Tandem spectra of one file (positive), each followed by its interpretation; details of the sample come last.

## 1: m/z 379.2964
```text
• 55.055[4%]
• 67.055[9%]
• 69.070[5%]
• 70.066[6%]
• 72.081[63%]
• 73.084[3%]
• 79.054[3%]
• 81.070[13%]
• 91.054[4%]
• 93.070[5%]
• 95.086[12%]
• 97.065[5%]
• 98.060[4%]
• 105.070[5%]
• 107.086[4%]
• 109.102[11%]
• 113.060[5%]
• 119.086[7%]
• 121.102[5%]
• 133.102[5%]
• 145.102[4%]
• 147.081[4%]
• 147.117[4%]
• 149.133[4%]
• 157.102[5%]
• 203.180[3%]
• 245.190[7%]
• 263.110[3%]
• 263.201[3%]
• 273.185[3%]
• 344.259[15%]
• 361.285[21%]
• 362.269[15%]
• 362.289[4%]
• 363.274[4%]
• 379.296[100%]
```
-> Ion C22H39N2O3+, likely [M+H]+ of C22H38N2O3; structure open. It comes off at 229 s.
Assigned peaks: 55.055 = C4H7+; 67.055 = C5H7+; 69.070 = C5H9+; 70.066 = C4H8N+; 72.081 = C4H10N+; 79.054 = C6H7+; 81.070 = C6H9+; 91.054 = C7H7+; 93.070 = C7H9+; 95.086 = C7H11+; 97.065 = C6H9O+; 98.060 = C5H8NO+; 105.070 = C8H9+; 107.086 = C8H11+; 109.102 = C8H13+; 113.060 = C6H9O2+; 119.086 = C9H11+; 121.102 = C9H13+; 133.102 = C10H13+; 145.102 = C11H13+; 147.081 = C10H11O+; 147.117 = C11H15+; 149.133 = C11H17+; 157.102 = C12H13+; 203.180 = C15H23+; 245.190 = C17H25O+; 263.201 = C17H27O2+; 344.259 = C22H34NO2+ (H2O + NH3 lost); 361.285 = C22H37N2O2+ (H2O lost); 362.269 = C22H36NO3+ (NH3 lost); 379.296 = C22H39N2O3+ precursor

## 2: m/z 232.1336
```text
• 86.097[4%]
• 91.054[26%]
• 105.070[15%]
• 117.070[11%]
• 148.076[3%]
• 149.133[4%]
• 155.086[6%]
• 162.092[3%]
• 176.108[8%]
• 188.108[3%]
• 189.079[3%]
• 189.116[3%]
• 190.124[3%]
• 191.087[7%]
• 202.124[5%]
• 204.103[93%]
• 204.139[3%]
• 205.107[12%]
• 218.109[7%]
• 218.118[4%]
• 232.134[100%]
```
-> Composition C14H18NO2+; not identified further. It comes off at 229 s.
Assigned peaks: 86.097 = C5H12N+; 91.054 = C7H7+; 105.070 = C8H9+; 117.070 = C9H9+; 149.133 = C11H17+ (C3HNO2 lost); 155.086 = C12H11+ (C2H7NO2 lost); 176.108 = C11H14NO+ (C3H4O lost); 202.124 = C13H16NO+ (CH2O lost); 204.103 = C12H14NO2+ (C2H4 lost); 218.118 = C13H16NO2+ (CH2 lost); 232.134 = C14H18NO2+ precursor

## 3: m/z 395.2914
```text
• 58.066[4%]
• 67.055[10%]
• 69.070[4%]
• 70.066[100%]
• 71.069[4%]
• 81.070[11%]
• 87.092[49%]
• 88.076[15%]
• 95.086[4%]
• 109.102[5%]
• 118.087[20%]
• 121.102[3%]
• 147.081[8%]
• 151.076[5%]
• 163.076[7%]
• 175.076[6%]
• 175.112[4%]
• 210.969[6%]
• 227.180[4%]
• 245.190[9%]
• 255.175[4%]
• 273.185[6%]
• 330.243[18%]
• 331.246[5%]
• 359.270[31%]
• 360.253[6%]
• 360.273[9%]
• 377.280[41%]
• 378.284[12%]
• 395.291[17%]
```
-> Ion C22H39N2O4+, likely [M+H]+ of C22H38N2O4; structure open. It comes off at 229 s.
Assigned peaks: 58.066 = C3H8N+; 67.055 = C5H7+; 69.070 = C5H9+; 70.066 = C4H8N+; 81.070 = C6H9+; 87.092 = C4H11N2+; 88.076 = C4H10NO+; 95.086 = C7H11+; 109.102 = C8H13+; 118.087 = C5H12NO2+; 147.081 = C10H11O+; 151.076 = C9H11O2+; 163.076 = C10H11O2+; 175.076 = C11H11O2+; 175.112 = C12H15O+; 245.190 = C17H25O+; 330.243 = C21H32NO2+ (CH7NO2 lost); 359.270 = C22H35N2O2+ (2 H2O lost); 360.253 = C22H34NO3+ (H2O + NH3 lost); 377.280 = C22H37N2O3+ (H2O lost); 395.291 = C22H39N2O4+ precursor

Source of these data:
Source: Mus musculus
Mass spectrometer: Q-Exactive
Genotype: Apoe knockout
Material: feces
Project: ApoEKO IHC mousegut
